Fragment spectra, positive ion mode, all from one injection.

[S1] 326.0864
85.0284 23 C4H5O2+
113.0232 4 C5H5O3+
131.0338 3
132.0442 7 C8H6NO+
141.0181 14 C6H5O4+
150.0549 100 C8H8NO2+
151.0583 4
165.0546 13 C9H9O3+
198.0547 5 C12H8NO2+
216.0657 3
ID: Composition C14H16NO8+; not identified further. Class: Organooxygen compounds. It comes off at 70 s.

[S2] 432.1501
114.0659 4
147.0439 14 C9H7O2+
153.0547 8 C8H9O3+
161.0599 3
177.0545 17 C10H9O3+
179.0700 59 C10H11O3+
193.0857 9 C11H13O3+
221.0807 30 C12H13O4+
239.0911 100 C12H15O5+
240.0933 5
ID: Ion C18H26NO11+, likely [M+NH4]+ of C18H22O11; structure open. It comes off at 76 s.

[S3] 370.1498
85.0283 8 C4H5O2+
121.0647 78 C8H9O+
138.0912 46 C8H12NO+
139.0390 7 C7H7O3+
141.0179 7 C6H5O4+
150.0547 6 C8H8NO2+
194.1174 100 C11H16NO2+
195.0626 29
195.1204 6
198.0546 15 C12H8NO2+
ID: Ion C17H24NO8+, likely [M+H]+ of C17H23NO8; structure open. It comes off at 80 s.
Possible structures for C17H23NO8 [M+H]+ (probability): CCC(=O)NCCc1ccc(OC2OC(C(=O)O)C(O)C(O)C2O)cc1 (in silico), p=0.22 | not listed, p=0.78

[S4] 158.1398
70.0653 7 C4H8N+ (C2H8N4 lost)
71.0605 22 C3H7N2+ (C3H9N3 lost)
86.0964 15
88.0868 71 C3H10N3+ (C3H6N2 lost)
98.0599 4
113.0820 100 C4H9N4+ (C2H7N lost)
114.0661 4
142.0650 4
142.1225 9
158.1399 81 C6H16N5+ precursor
ID: Composition C6H16N5+; not identified further. It comes off at 27 s.

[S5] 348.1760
86.0964 63 C5H12N+
114.0661 12 C4H8N3O+
120.0655 11 C4H10NO3+
155.1178 9 C8H15N2O+
172.0365 8
173.1282 7 C8H17N2O2+
184.0968 5 C9H14NO3+
201.1232 100 C9H17N2O3+
202.1264 4
229.1182 14 C10H17N2O4+
ID: Ion C14H26N3O7+, likely [M+H]+ of C14H25N3O7; structure open. It comes off at 35 s.
Possible structures for C14H25N3O7 [M+H]+ (probability): Asp-Leu-Thr, CC(C)CC(NC(=O)C(N)CC(=O)O)C(=O)NC(C(=O)O)C(C)O, p=0.20 | Asp-Ile-Thr, CCC(C)C(NC(=O)C(N)CC(=O)O)C(=O)NC(C(=O)O)C(C)O, p=0.13 | not listed, p=0.67

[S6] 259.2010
61.0400 8
84.0808 100 C5H10N+
112.0755 5 C6H10NO+
121.0647 3
130.0862 78 C6H12NO2+
130.1225 3
131.0891 3
196.1694 19 C12H22NO+ (CH5NO2 lost)
223.1437 3
259.2011 38 C13H27N2O3+ precursor
ID: Ion C13H27N2O3+, likely [M+H]+ of C13H26N2O3; structure open. It comes off at 64 s.

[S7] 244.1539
60.0812 5 C3H10N+
69.0701 3
83.0492 12 C5H7O+
84.0444 4
85.0284 100 C4H5O2+
101.0596 5 C5H9O2+
130.0498 16 C5H8NO3+
147.0763 4
185.0807 26 C9H13O4+ (C3H9N lost)
244.1541 20 C12H22NO4+ precursor
ID: Composition C12H22NO4+; not identified further. It comes off at 89 s.

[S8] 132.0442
60.0560 2
72.0446 1
86.0600 2
86.0964 13
90.0549 4
95.0490 2
104.0493 22 C7H6N+ (CO lost)
105.0520 1
114.0552 1
132.0443 100 C8H6NO+ precursor
ID: Composition C8H6NO+; not identified further. Another ion of the same compound would help confirm this. It comes off at 54 s.

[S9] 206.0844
61.0110 6 C2H5S+
61.0400 8
84.9597 7
89.0419 100 C4H9S+
146.0599 25
158.0810 9 C7H12NO3+ (CH4S lost)
163.0025 12
178.0497 20
188.0704 29
189.0744 8
ID: Composition C8H16NO3S+; not identified further. Class: Carboxylic acids and derivatives. It comes off at 76 s.

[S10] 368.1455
61.0400 38
84.0808 24 C5H10N+
86.0964 42 C5H12N+
114.0662 41 C4H8N3O+
115.0753 89 C6H11O2+
120.0807 100 C8H10N+
155.0813 26 C7H11N2O2+
192.0648 37 C10H10NO3+
196.0949 39
235.1076 98 C12H15N2O3+
ID: Ion C16H22N3O7+, likely [M+H]+ of C16H21N3O7; structure open. It comes off at 47 s.
Possible structures for C16H21N3O7 [M+H]+ (probability): Asp-Phe-Ser, NC(CC(=O)O)C(=O)NC(Cc1ccccc1)C(=O)NC(CO)C(=O)O, p=0.49 | Phe-Asp-Ser, NC(Cc1ccccc1)C(=O)NC(CC(=O)O)C(=O)NC(CO)C(=O)O, p=0.04 | not listed, p=0.47

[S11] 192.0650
61.0400 28
70.0291 12 C3H4NO+
94.0651 25 C6H8N+ (C4H2O3 lost)
99.0075 15 C4H3O3+ (C6H7N lost)
104.0492 14 C7H6N+ (C3H4O3 lost)
132.0442 13 C8H6NO+ (C2H4O2 lost)
146.0600 100 C9H8NO+ (CH2O2 lost)
146.0963 19
150.0548 24 C8H8NO2+ (C2H2O lost)
174.0549 38 C10H8NO2+ (H2O lost)
ID: Composition C10H10NO3+; not identified further. May be an in-source fragment. It comes off at 32 s.

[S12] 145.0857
55.0547 100 C4H7+ (C3H6O3 lost)
57.0339 18 C3H5O+ (C4H8O2 lost)
83.0856 27 C6H11+ (CH2O3 lost)
85.0648 38 C5H9O+ (C2H4O2 lost)
86.0600 58
98.0599 15
98.0963 27
99.0439 39 C5H7O2+ (C2H6O lost)
104.0704 47
127.0752 14 C7H11O2+ (H2O lost)
ID: Composition C7H13O3+; not identified further. It comes off at 36 s.

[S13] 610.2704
70.0290 24 C3H4NO+
86.0605 2
106.0495 3
120.0807 65 C8H10N+
166.0860 51 C9H12NO2+
189.1030 3
235.1074 59 C12H15N2O3+
263.1032 2
281.1126 100 C13H17N2O5+
282.1148 3
ID: Composition C27H40N5O11+; not identified further. It comes off at 69 s.

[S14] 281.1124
70.0290 31 C3H4NO+
74.0238 9 C2H4NO2+
88.0393 3
120.0807 100 C8H10N+
121.0841 4
166.0862 40 C9H12NO2+
189.1021 5 C11H13N2O+ (C2H4O4 lost)
218.0813 4
235.1075 37 C12H15N2O3+ (CH2O2 lost)
281.1125 10 C13H17N2O5+ precursor
ID: Composition C13H17N2O5+; not identified further. It comes off at 61 s.

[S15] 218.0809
61.0401 43
84.0445 57 C4H6NO+
91.0542 36 C7H7+
93.0699 34 C7H9+
135.0802 41 C9H11O+ (C3HNO2 lost)
136.0755 81 C8H10NO+ (C4H2O2 lost)
153.0911 54
172.0758 33 C11H10NO+ (CH2O2 lost)
176.0704 100 C10H10NO2+ (C2H2O lost)
218.0810 88 C12H12NO3+ precursor
ID: Composition C12H12NO3+; not identified further. It comes off at 86 s.

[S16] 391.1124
57.0703 5 C4H9+
71.0857 7 C5H11+
86.0966 3
114.0664 5
121.0283 100 C7H5O2+
149.0233 52 C8H5O3+
167.0338 5 C8H7O4+
196.0602 17 C9H10NO4+
207.1102 10
214.1242 3
ID: Composition C18H19N2O8+; not identified further. It comes off at 44 s.
Possible structures for C9H9NO4 [2M+H]+ (probability): m-Hydroxyhippuric acid, O=C(O)CNC(=O)c1cccc(O)c1, p=0.30 | Salicyluric acid, O=C(O)CNC(=O)c1ccccc1O, p=0.18 | 4-Hydroxyhippuric acid, O=C(O)CNC(=O)c1ccc(O)cc1, p=0.18 | not listed, p=0.34

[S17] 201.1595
72.0446 5 C3H6NO+
86.0601 3 C4H8NO+
86.0964 70 C5H12N+
128.1068 72 C7H14NO+ (C3H7NO lost)
132.9694 6
142.1226 26 C8H16NO+ (C2H5NO lost)
145.1334 100 C7H17N2O+ (C3H4O lost)
146.1371 3
159.1491 26 C8H19N2O+ (C2H2O lost)
201.1595 24 C10H21N2O2+ precursor
ID: Level 2: C10H20N2O2 | [M+H]+ | CCC(=O)NCCCCCNC(C)=O. It comes off at 70 s.

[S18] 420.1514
61.0400 59
123.0438 8 C7H7O2+
131.0488 7 C9H7O+
137.0600 6 C8H9O2+
147.0443 6 C9H7O2+
149.0596 78 C9H9O2+
191.0699 29 C11H11O3+
191.1066 5 C12H15O2+
209.0807 100 C11H13O4+
210.0851 6
ID: Ion C17H26NO11+, likely [M+NH4]+ of C17H22O11; structure open. It comes off at 69 s.
Possible structures for C17H22O11 [M+NH4]+ (probability): O=C(CCC(O)Cc1ccc(O)c(O)c1)OC1OC(C(=O)O)C(O)C(O)C1O, p=0.18 | O=C(CCC(O)Cc1cc(O)cc(O)c1)OC1OC(C(=O)O)C(O)C(O)C1O, p=0.04 | not listed, p=0.78

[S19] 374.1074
86.0964 11 C5H12N+
114.0660 8
122.0600 3
123.0440 3
132.0653 7 C5H10NO3+
140.0704 79 C7H10NO2+
180.0652 5 C9H10NO3+
198.0758 100 C9H12NO4+
198.1123 14 C10H16NO3+
199.0786 6
ID: Ion C15H20NO10+, likely [M+H]+ of C15H19NO10; structure open. It comes off at 73 s.

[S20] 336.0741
61.0400 6
147.0439 13 C9H7O2+
153.0545 7 C8H9O3+
177.0544 13 C10H9O3+
179.0700 55 C10H11O3+
180.0739 4
193.0854 6 C11H13O3+
221.0806 28
239.0911 100 C12H15O5+ (H3NO3S lost)
240.0941 8
ID: Composition C12H18NO8S+; not identified further. It comes off at 80 s.

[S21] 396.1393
72.0809 44 C4H10N+
88.0392 37 C3H6NO2+
120.0807 97 C8H10N+
158.0447 34 C6H8NO4+
166.0862 67 C9H12NO2+
167.1063 37 C10H15O2+
185.0553 52 C7H9N2O4+
187.1076 100 C8H15N2O3+
220.0581 56
231.0612 40 C8H11N2O6+
ID: Ion C17H22N3O8+, likely [M+H]+ of C17H21N3O8; structure open. It comes off at 71 s.
Possible structures for C17H21N3O8 [M+H]+ (probability): Asp-Asp-Phe, NC(CC(=O)O)C(=O)NC(CC(=O)O)C(=O)NC(Cc1ccccc1)C(=O)O, p=0.49 | not listed, p=0.51

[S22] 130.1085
60.0560 100
71.0606 39 C3H7N2+ (CH5N3 lost)
84.0444 7
84.0808 3
85.0509 22
88.0869 21 C3H10N3+ (CH2N2 lost)
98.0235 3
113.0820 12 C4H9N4+ (NH3 lost)
130.1086 63 C4H12N5+ precursor
ID: Ion C4H12N5+, likely [M+H]+ of C4H11N5; structure open. It comes off at 48 s.

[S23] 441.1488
83.0605 14 C4H7N2+
84.0444 100 C4H6NO+
91.0538 16 C7H7+
129.0656 32 C5H9N2O2+
130.0498 85 C5H8NO3+
136.0756 52 C8H10NO+
141.0181 23 C6H5O4+
188.0711 21 C11H10NO2+
227.0793 32 C10H13NO5+•
288.0705 94 C11H14NO8+
ID: Ion C19H25N2O10+, likely [M+H]+ of C19H24N2O10; structure open. It comes off at 65 s.
Possible structures for C19H24N2O10 [M+H]+ (probability): NC(=O)CCC(NC(=O)Cc1ccccc1)C(=O)OC1OC(C(=O)O)C(O)C(O)C1O (in silico), p=0.13 | not listed, p=0.87

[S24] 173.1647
69.0701 3
71.0493 7 C4H7O+
72.0810 7 C4H10N+
86.0964 100 C5H12N+ (C4H9NO lost)
100.0755 30 C5H10NO+ (C4H11N lost)
103.1228 7 C5H15N2+ (C4H6O lost)
114.0912 38 C6H12NO+ (C3H9N lost)
131.1177 20 C6H15N2O+ (C3H6 lost)
156.1382 39 C9H18NO+ (NH3 lost)
173.1647 42 C9H21N2O+ precursor
ID: Ion C9H21N2O+, likely [M+H]+ of C9H20N2O; structure open. Class: Carboximidic acids and derivatives. It comes off at 28 s.
Possible structures for C9H20N2O [M+H]+ (probability): N-(5-aminopentyl)butanamide, CCCC(=O)NCCCCCN (in silico), p=0.10 | N-(5-aminopentyl)-2-methylpropanamide, CC(C)C(=O)NCCCCCN, p=0.09 | not listed, p=0.81

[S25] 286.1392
83.0492 26 C5H7O+
85.0284 29 C4H5O2+
86.0964 100 C5H12N+
99.0552 23 C4H7N2O+
99.0803 21 C6H11O+
127.0501 68 C5H7N2O2+
130.0499 43 C5H8NO3+
155.0449 18 C6H7N2O3+
181.0971 31 C9H13N2O2+
240.1342 63 C11H18N3O3+ (CH2O2 lost)
ID: Composition C12H20N3O5+; not identified further. It comes off at 67 s.

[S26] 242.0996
84.0807 3 C5H10N+
110.0348 3
112.0368 11 C3H7NNaO2+
114.0661 8
123.0438 3 C7H7O2+
128.0453 9
152.0317 3 C5H7NNaO3+ (C4H10O2 lost)
153.0521 11 C6H10NaO3+ (C3H7NO2 lost)
224.0887 11 C9H15NNaO4+ (H2O lost)
242.0992 100 C9H17NNaO5+ precursor
ID: Ion C9H17NNaO5+, likely [M+Na]+ of C9H17NO5; structure open. It comes off at 31 s.
Possible structures for C9H17NO5 [M+Na]+ (probability): pantothenic acid, CC(C)(CO)C(O)C(=O)NCCC(=O)O, p=0.23 | not listed, p=0.77

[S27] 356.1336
85.0284 10 C4H5O2+
116.0705 5 C5H10NO2+
120.0443 32 C7H6NO+
121.0647 82 C8H9O+
138.0912 26 C8H12NO+
141.0181 7 C6H5O4+
180.0680 4
180.1018 100 C10H14NO2+
181.1058 5
195.0763 11
ID: Ion C16H22NO8+, likely [M+H]+ of C16H21NO8; structure open. It comes off at 43 s.
Possible structures for C16H21NO8 [M+H]+ (probability): CC(=O)NCCc1ccc(OC2OC(C(=O)O)C(O)C(O)C2O)cc1 (in silico), p=0.21 | not listed, p=0.79

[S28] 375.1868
61.0400 58
70.0289 22 C3H4NO+
84.0444 25 C4H6NO+
86.0965 37 C5H12N+
114.0662 62 C4H8N3O+
129.0657 24 C5H9N2O2+
133.0606 100 C4H9N2O3+
137.0597 56 C8H9O2+
201.1229 21 C9H17N2O3+
244.0925 48 C9H14N3O5+
ID: Ion C15H27N4O7+, likely [M+H]+ of C15H26N4O7; structure open. It comes off at 43 s.

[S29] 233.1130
70.0290 32 C3H4NO+
72.0810 100 C4H10N+
74.0238 23 C2H4NO2+
84.0808 55 C5H10N+
118.0861 43 C5H12NO2+
127.0864 32 C6H11N2O+
128.0704 56 C6H10NO2+
173.0919 34 C7H13N2O3+ (C2H4O2 lost)
187.1075 89 C8H15N2O3+ (CH2O2 lost)
215.1025 19 C9H15N2O4+ (H2O lost)
ID: Ion C9H17N2O5+, likely [M+H]+ of C9H16N2O5; structure open. Class: Carboxylic acids and derivatives. It comes off at 24 s.

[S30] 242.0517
70.0654 15 C4H8N+
73.0108 29 C3H5S+
84.0808 19 C5H10N+
113.0418 22 C6H9S+
121.0318 27 C4H9O2S+
123.0439 19 C7H7O2+
153.0038 100 C4H9O2S2+ (C3H7NO2 lost)
196.0458 30 C6H14NO2S2+ (CH2O2 lost)
225.0249 50 C7H13O4S2+ (NH3 lost)
242.0515 20 C7H16NO4S2+ precursor
ID: Ion C7H16NO4S2+, likely [M+H]+ of C7H15NO4S2; structure open. It comes off at 49 s.
Possible structures for C7H15NO4S2 [M+H]+ (probability): 2-amino-3-(3-methylsulfonylpropylsulfanyl)propanoic acid, CS(=O)(=O)CCCSCC(N)C(=O)O (in silico), p=0.13 | not listed, p=0.87

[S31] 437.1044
61.0400 8
190.0494 10
194.0185 7
210.0435 12
215.0224 8
236.0234 9
254.0342 15
257.9803 11
261.0726 100 C12H14NaO5+
262.0753 6
ID: Ion C18H22NaO11+, likely [M+Na]+ of C18H22O11; structure open. Another ion of the same compound would help confirm this. It comes off at 75 s.

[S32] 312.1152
98.0211 6 C2H5NNaO2+
101.0596 4 C5H9O2+
114.0661 8 C4H8N3O+
168.0630 6 C6H11NNaO3+
196.0214 6 C6H7NNaO5+
197.0894 42 C7H14N2NaO3+
213.0480 72 C6H10N2NaO5+ (C5H9NO lost)
267.0948 10 C10H16N2NaO5+ (CH3NO lost)
295.0890 8 C11H16N2NaO6+ (NH3 lost)
312.1157 100 C11H19N3NaO6+ precursor
ID: Ion C11H19N3NaO6+, likely [M+Na]+ of C11H19N3O6; structure open. It comes off at 25 s.

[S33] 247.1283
70.0290 25 C3H4NO+
74.0238 15 C2H4NO2+
86.0964 100 C5H12N+
107.0490 38 C7H7O+
132.1017 40 C6H14NO2+
135.0439 22 C8H7O2+
153.0545 14 C8H9O3+ (C2H10N2O2 lost)
171.0650 26 C8H11O4+ (C2H8N2O lost)
201.1231 61 C9H17N2O3+ (CH2O2 lost)
231.0683 41
ID: Ion C10H19N2O5+, likely [M+H]+ of C10H18N2O5; structure open. It comes off at 52 s.

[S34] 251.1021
87.0553 26 C3H7N2O+
88.0393 41 C3H6NO2+
91.0542 100 C7H7+
133.0606 36 C4H9N2O3+
136.0754 10 C8H10NO+
137.0596 20 C8H9O2+
144.0477 14
177.0544 8 C10H9O3+ (C2H6N2O lost)
233.0837 9
234.0754 31 C12H12NO4+ (NH3 lost)
ID: Ion C12H15N2O4+, likely [M+H]+ of C12H14N2O4; structure open. Class: Carboxylic acids and derivatives. It comes off at 72 s.
Possible structures for C12H14N2O4 [M+H]+ (probability): 4-amino-4-oxo-2-[(2-phenylacetyl)amino]butanoic acid, NC(=O)CC(NC(=O)Cc1ccccc1)C(=O)O, p=0.47 | 2-amino-4-oxo-4-[(2-phenylacetyl)amino]butanoic acid, NC(CC(=O)NC(=O)Cc1ccccc1)C(=O)O, p=0.04 | not listed, p=0.49

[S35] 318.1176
85.0284 14 C4H5O2+
86.0964 25
107.0490 19 C7H7O+
125.0596 100 C7H9O2+
132.1018 18
141.0180 18 C6H5O4+
141.0544 14 C7H9O3+
159.0763 51
187.0713 17
234.0648 8
ID: Composition C13H20NO8+; not identified further. It comes off at 54 s.

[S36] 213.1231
99.0803 51 C6H11O+
114.0661 71
135.0915 61 C8H11N2+ (C2H6O3 lost)
149.1072 36 C9H13N2+ (CH2O2 + H2O lost)
151.0864 9 C8H11N2O+ (C2H6O2 lost)
170.0797 11
177.1021 83 C10H13N2O+ (2 H2O lost)
185.1031 28
195.1125 49 C10H15N2O2+ (H2O lost)
213.1232 100 C10H17N2O3+ precursor
ID: Ion C10H17N2O3+, likely [M+H]+ of C10H16N2O3; structure open. It comes off at 36 s.

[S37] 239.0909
70.0654 24
89.0597 17 C4H9O2+
91.0543 22 C7H7+
105.0335 26 C7H5O+
119.0491 28 C8H7O+
147.0439 91 C9H7O2+ (C3H8O3 lost)
150.1025 18
153.0546 39 C8H9O3+ (C4H6O2 lost)
177.0547 30 C10H9O3+ (C2H6O2 lost)
179.0698 100 C10H11O3+ (C2H4O2 lost)
ID: Precursor ion composition C12H15O5+; no structure assigned. It comes off at 69 s.

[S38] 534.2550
106.0497 5 C3H8NO3+
144.0809 3
146.0599 17 C9H8NO+
159.0915 2
188.0704 100 C11H10NO2+
189.0740 5
205.0971 33 C11H13N2O2+
ID: Composition C25H36N5O8+; not identified further. It comes off at 64 s.

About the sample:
Source: Homo sapiens
Instrument: Q Exactive
Study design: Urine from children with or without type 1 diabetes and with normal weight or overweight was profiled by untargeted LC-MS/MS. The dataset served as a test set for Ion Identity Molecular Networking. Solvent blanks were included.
Run details: material: urine; clinical group: no diabetes, overweight; method: C18 RP-UHPLC, positive mode, Q Exactive
Study: IIN - Seed Urine Data
